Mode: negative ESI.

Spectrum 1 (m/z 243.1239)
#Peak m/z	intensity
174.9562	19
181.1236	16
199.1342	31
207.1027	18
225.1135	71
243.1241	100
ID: C12H19O5-; most likely C12H20O5 as [M-H]-. No structure assigned.
Peak formulas, by exact mass: m/z 243.1241 C12H19O5- precursor; m/z 225.1135 C12H17O4-; m/z 207.1027 C12H15O3-; m/z 199.1342 C11H19O3-; m/z 181.1236 C11H17O2-
